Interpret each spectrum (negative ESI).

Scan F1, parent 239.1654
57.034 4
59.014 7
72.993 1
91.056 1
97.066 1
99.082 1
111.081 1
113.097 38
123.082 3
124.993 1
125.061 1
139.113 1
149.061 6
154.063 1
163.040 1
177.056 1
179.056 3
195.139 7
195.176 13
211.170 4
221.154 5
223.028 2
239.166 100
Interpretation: C14H23O3-; most likely C14H24O3 as [M-H]-. No structure assigned. Estimated probability 0.96. Collision energy 27.5.
Peak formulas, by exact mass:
  239.166 = C14H23O3- precursor
  211.170 = C13H23O2- (CO lost)
  195.176 = C13H23O- (CO2 lost)
  195.139 = C12H19O2- (C2H4O lost)
  123.082 = C8H11O-
  113.097 = C7H13O-
  59.014 = C2H3O2-
  57.034 = C3H5O-

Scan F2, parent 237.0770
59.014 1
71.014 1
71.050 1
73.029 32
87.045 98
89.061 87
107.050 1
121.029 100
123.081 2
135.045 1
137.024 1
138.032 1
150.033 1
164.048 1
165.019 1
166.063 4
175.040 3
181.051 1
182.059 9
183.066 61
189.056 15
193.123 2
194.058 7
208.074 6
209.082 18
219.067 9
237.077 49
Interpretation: C12H13O5-; most likely C12H14O5 as [M-H]-. No structure assigned. Estimated probability 0.95. Collision energy 27.5.
Structure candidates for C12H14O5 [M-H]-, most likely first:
  CC(O)C(C)OC(=O)c1ccccc1C(=O)O (in silico): 17%
  other: 83%
Peak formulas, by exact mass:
  237.077 = C12H13O5- precursor
  219.067 = C12H11O4- (H2O lost)
  209.082 = C11H13O4- (CO lost)
  189.056 = C11H9O3- (CH4O2 lost)
  183.066 = C9H11O4- (C3H2O lost)
  121.029 = C7H5O2-
  89.061 = C4H9O2-
  87.045 = C4H7O2-
  73.029 = C3H5O2-

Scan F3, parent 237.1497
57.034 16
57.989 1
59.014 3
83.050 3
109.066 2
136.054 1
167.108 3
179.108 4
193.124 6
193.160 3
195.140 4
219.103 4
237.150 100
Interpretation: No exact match. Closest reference: FA 18:3;O ([M-H]- 293.2122), shifted by -56.0626 (-C4H8). So [M-H]- of C14H22O3. Reads as C4H8 fewer (shorter chain). The scaffold is a hypothesis. Collision energy 27.5.
Peak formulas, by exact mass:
  237.150 = C14H21O3- precursor
  195.140 = C12H19O2- (C2H2O lost)
  193.160 = C13H21O- (CO2 lost)
  193.124 = C12H17O2- (C2H4O lost)
  179.108 = C11H15O2- (C3H6O lost)
  167.108 = C10H15O2- (C4H6O lost)
  109.066 = C7H9O-
  83.050 = C5H7O-
  59.014 = C2H3O2-
  57.034 = C3H5O-

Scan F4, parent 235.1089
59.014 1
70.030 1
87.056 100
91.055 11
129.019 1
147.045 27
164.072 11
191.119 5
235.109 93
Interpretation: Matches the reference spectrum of Ala-phe. Formula C12H16N2O3, ion [M-H]-, structure CC(N)C(=O)NC(Cc1ccccc1)C(=O)O. Collision energy 27.5.
Peak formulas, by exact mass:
  235.109 = C12H15N2O3- precursor
  191.119 = C11H15N2O- (CO2 lost)
  164.072 = C9H10NO2- from *NC(Cc1ccccc1)C(=O)O
  147.045 = C9H7O2- from *C(Cc1ccccc1)C(=O)O
  91.055 = C7H7- from *Cc1ccccc1
  87.056 = C3H7N2O-
  70.030 = C3H4NO-

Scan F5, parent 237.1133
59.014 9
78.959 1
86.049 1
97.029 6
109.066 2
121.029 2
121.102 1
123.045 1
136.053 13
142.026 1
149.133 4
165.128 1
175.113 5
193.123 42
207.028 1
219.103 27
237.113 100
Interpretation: C13H17O4-; most likely C13H18O4 as [M-H]-. No structure assigned. Estimated probability 0.99. Collision energy 27.5.
Peak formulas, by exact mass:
  237.113 = C13H17O4- precursor
  219.103 = C13H15O3- (H2O lost)
  193.123 = C12H17O2- (CO2 lost)
  175.113 = C12H15O- (CH2O3 lost)
  149.133 = C11H17- (C2O4 lost)
  136.053 = C8H8O2-•
  121.029 = C7H5O2-
  109.066 = C7H9O-
  97.029 = C5H5O2-
  59.014 = C2H3O2-

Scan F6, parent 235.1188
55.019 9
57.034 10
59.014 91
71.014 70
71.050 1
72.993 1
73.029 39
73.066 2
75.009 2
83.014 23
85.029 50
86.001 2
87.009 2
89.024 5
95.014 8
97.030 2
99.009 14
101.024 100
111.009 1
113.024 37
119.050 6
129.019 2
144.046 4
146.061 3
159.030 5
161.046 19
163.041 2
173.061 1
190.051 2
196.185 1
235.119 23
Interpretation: C10H19O6-; most likely C10H20O6 as [M-H]-. No structure assigned. Likely class: Organooxygen compounds. Estimated probability 0.98. Collision energy 27.5.
Structure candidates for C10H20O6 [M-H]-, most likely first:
  2-(hydroxymethyl)-6-(2-methylpropoxy)oxane-3,4,5-triol, CC(C)COC1OC(CO)C(O)C(O)C1O: 8%
  Butyl-a-glucopyranoside, CCCCOC1OC(CO)C(O)C(O)C1O: 5%
  2,5-bis(hydroxymethyl)-2-(2-methylpropoxy)oxolane-3,4-diol, CC(C)COC1(CO)OC(CO)C(O)C1O: 3%
  other: 84%
Peak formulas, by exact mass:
  235.119 = C10H19O6- precursor
  161.046 = C6H9O5- (C4H10O lost)
  119.050 = C8H7O-
  113.024 = C5H5O3-
  101.024 = C4H5O3-
  99.009 = C4H3O3-
  95.014 = C5H3O2-
  89.024 = C3H5O3-
  85.029 = C4H5O2-
  83.014 = C4H3O2-
  73.029 = C3H5O2-
  71.014 = C3H3O2-
  59.014 = C2H3O2-
  57.034 = C3H5O-
  55.019 = C3H3O-

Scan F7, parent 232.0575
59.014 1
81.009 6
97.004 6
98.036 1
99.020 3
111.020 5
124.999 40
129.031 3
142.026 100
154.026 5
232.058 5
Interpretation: C7H10N3O6-; most likely C7H11N3O6 as [M-H]-. No structure assigned. Estimated probability 1.00. Collision energy 27.5.
Structure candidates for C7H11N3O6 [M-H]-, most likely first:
  NN1C(=O)C2(N=C1O)OC(CO)C(O)C2O (in silico): 18%
  NC1=NC(O)(C(=O)C(O)C(O)CO)C(=O)N1: 6%
  other: 76%
Peak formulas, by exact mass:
  232.058 = C7H10N3O6- precursor
  154.026 = C5H4N3O3- (C2H6O3 lost)
  142.026 = C4H4N3O3- (C3H6O3 lost)
  124.999 = C4HN2O3-
  111.020 = C4H3N2O2-
  97.004 = C3HN2O2-
  81.009 = C3HN2O-

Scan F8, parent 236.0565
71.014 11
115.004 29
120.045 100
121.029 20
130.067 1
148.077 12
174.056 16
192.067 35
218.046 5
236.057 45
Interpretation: The ion is C11H10NO5-. Likely class: Carboxylic acids and derivatives. Estimated probability 1.00. Collision energy 27.5.
Peak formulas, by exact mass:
  236.057 = C11H10NO5- precursor
  218.046 = C11H8NO4- (H2O lost)
  192.067 = C10H10NO3- (CO2 lost)
  174.056 = C10H8NO2- (CH2O3 lost)
  148.077 = C9H10NO- (C2O4 lost)
  121.029 = C7H5O2-
  120.045 = C7H6NO-
  115.004 = C4H3O4-
  71.014 = C3H3O2-

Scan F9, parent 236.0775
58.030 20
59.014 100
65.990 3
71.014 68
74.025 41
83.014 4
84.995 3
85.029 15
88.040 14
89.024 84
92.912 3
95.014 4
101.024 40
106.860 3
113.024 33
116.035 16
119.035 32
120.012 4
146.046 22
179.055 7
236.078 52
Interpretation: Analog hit: N-acetylglucosamine | CC(O)=NC1C(O)OC(CO)C(O)C1O | [M-H]- | delta +15.9949 | +O. That gives C8H15NO7 ([M-H]-). The scaffold is a hypothesis. Collision energy 27.5.
Peak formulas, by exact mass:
  236.078 = C8H14NO7- precursor
  119.035 = C4H7O4-
  116.035 = C4H6NO3-
  101.024 = C4H5O3-
  89.024 = C3H5O3-
  83.014 = C4H3O2-
  74.025 = C2H4NO2-
  71.014 = C3H3O2-
  59.014 = C2H3O2-
  58.030 = C2H4NO-

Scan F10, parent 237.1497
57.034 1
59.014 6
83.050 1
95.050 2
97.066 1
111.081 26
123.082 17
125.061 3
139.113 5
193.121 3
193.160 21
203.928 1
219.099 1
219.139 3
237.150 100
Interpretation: The ion is C14H21O3-. Estimated probability 1.00. Collision energy 27.5.
Peak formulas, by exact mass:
  237.150 = C14H21O3- precursor
  219.139 = C14H19O2- (H2O lost)
  193.160 = C13H21O- (CO2 lost)
  139.113 = C9H15O- (C5H6O2 lost)
  125.061 = C7H9O2-
  123.082 = C8H11O-
  111.081 = C7H11O-
  97.066 = C6H9O-
  95.050 = C6H7O-
  83.050 = C5H7O-
  59.014 = C2H3O2-

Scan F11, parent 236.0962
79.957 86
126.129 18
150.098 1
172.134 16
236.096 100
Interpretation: C9H18NO4S-; most likely C9H19NO4S as [M-H]-. No structure assigned. Estimated probability 0.99. Collision energy 27.5.
Structure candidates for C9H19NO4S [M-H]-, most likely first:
  (dibutylamino)-oxomethanesulfonic acid, CCCCN(CCCC)C(=O)S(=O)(=O)O: 11%
  other: 89%
Peak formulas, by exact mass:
  236.096 = C9H18NO4S- precursor
  172.134 = C9H18NO2- (O2S lost)
  126.129 = C8H16N-

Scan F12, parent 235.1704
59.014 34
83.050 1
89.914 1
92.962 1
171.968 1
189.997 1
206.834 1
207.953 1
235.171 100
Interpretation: The ion is C15H23O2-. Estimated probability 0.96. Collision energy 27.5.
Peak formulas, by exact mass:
  235.171 = C15H23O2- precursor
  59.014 = C2H3O2-

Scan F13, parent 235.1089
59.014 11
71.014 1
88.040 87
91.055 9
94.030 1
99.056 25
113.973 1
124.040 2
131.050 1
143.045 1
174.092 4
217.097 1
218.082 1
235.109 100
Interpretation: C12H15N2O3-; most likely C12H16N2O3 as [M-H]-. No structure assigned. Estimated probability 0.95. Collision energy 27.5.
Peak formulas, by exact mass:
  235.109 = C12H15N2O3- precursor
  174.092 = C11H12NO- (CH3NO2 lost)
  99.056 = C4H7N2O-
  91.055 = C7H7-
  88.040 = C3H6NO2-
  59.014 = C2H3O2-

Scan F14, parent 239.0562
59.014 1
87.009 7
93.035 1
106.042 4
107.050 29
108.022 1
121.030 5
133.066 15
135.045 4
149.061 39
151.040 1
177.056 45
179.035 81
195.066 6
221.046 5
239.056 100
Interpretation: Level 2: Eucomic acid | C11H12O6 | [M-H]- | O=C(O)CC(O)(Cc1ccc(O)cc1)C(=O)O. Collision energy 27.5.
Peak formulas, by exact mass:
  239.056 = C11H11O6- precursor
  221.046 = C11H9O5- (H2O lost)
  195.066 = C10H11O4- (CO2 lost)
  179.035 = C9H7O4- from *C(O)(Cc1ccc(O)cc1)C(=O)O
  177.056 = C10H9O3- (CH2O3 lost)
  149.061 = C9H9O2- (C2H2O4 lost)
  135.045 = C8H7O2-
  133.066 = C9H9O-
  121.030 = C7H5O2-
  107.050 = C7H7O- from *Cc1ccc(O)cc1
  87.009 = C3H3O3-

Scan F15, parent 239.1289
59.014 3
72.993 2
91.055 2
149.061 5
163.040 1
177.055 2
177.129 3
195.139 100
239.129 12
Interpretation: C13H19O4-; most likely C13H20O4 as [M-H]-. No structure assigned. Estimated probability 0.98. Collision energy 27.5.
Peak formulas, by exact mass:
  239.129 = C13H19O4- precursor
  195.139 = C12H19O2- (CO2 lost)
  149.061 = C9H9O2- (C4H10O2 lost)

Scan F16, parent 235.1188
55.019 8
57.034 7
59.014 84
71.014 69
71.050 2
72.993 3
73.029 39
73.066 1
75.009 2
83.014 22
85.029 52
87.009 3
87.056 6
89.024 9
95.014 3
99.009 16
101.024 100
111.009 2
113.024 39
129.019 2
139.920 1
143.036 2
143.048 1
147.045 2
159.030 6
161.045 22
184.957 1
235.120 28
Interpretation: C10H19O6-; most likely C10H20O6 as [M-H]-. No structure assigned. Estimated probability 0.98. Collision energy 27.5.
Structure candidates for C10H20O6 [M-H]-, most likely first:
  2-(hydroxymethyl)-6-(2-methylpropoxy)oxane-3,4,5-triol, CC(C)COC1OC(CO)C(O)C(O)C1O: 8%
  Butyl-a-glucopyranoside, CCCCOC1OC(CO)C(O)C(O)C1O: 5%
  2,5-bis(hydroxymethyl)-2-(2-methylpropoxy)oxolane-3,4-diol, CC(C)COC1(CO)OC(CO)C(O)C1O: 3%
  other: 84%
Peak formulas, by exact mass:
  235.120 = C10H19O6- precursor
  161.045 = C6H9O5- (C4H10O lost)
  113.024 = C5H5O3-
  101.024 = C4H5O3-
  99.009 = C4H3O3-
  89.024 = C3H5O3-
  85.029 = C4H5O2-
  83.014 = C4H3O2-
  73.029 = C3H5O2-
  71.014 = C3H3O2-
  59.014 = C2H3O2-
  57.034 = C3H5O-
  55.019 = C3H3O-

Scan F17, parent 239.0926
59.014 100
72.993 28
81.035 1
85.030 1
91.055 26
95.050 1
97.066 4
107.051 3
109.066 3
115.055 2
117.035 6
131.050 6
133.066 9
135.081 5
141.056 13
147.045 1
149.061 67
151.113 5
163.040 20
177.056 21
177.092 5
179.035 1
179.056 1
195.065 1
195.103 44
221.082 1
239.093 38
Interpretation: The ion is C12H15O5-. Estimated probability 0.99. Collision energy 27.5.
Peak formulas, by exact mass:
  239.093 = C12H15O5- precursor
  195.103 = C11H15O3- (CO2 lost)
  177.092 = C11H13O2- (CH2O3 lost)
  177.056 = C10H9O3- (C2H6O2 lost)
  163.040 = C9H7O3- (C3H8O2 lost)
  151.113 = C10H15O- (C2O4 lost)
  149.061 = C9H9O2- (C3H6O3 lost)
  141.056 = C7H9O3- (C5H6O2 lost)
  135.081 = C9H11O-
  133.066 = C9H9O-
  131.050 = C9H7O-
  117.035 = C8H5O-
  97.066 = C6H9O-
  91.055 = C7H7-
  72.993 = C2HO3-
  59.014 = C2H3O2-

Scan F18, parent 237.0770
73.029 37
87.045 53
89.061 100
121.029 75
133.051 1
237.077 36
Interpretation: C12H13O5-; most likely C12H14O5 as [M-H]-. No structure assigned. Likely class: Benzene and substituted derivatives. Estimated probability 0.99. Collision energy 27.5.
Structure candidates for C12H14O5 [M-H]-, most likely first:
  CC(O)C(C)OC(=O)c1ccccc1C(=O)O (in silico): 17%
  other: 83%
Peak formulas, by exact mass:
  237.077 = C12H13O5- precursor
  121.029 = C7H5O2-
  89.061 = C4H9O2-
  87.045 = C4H7O2-
  73.029 = C3H5O2-

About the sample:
Study organism: Astragalus membranaceus
Instrument: Q Exactive
Project: Reference metabolome of Astragalus membranaceus, several tissues, redundant spectra removed
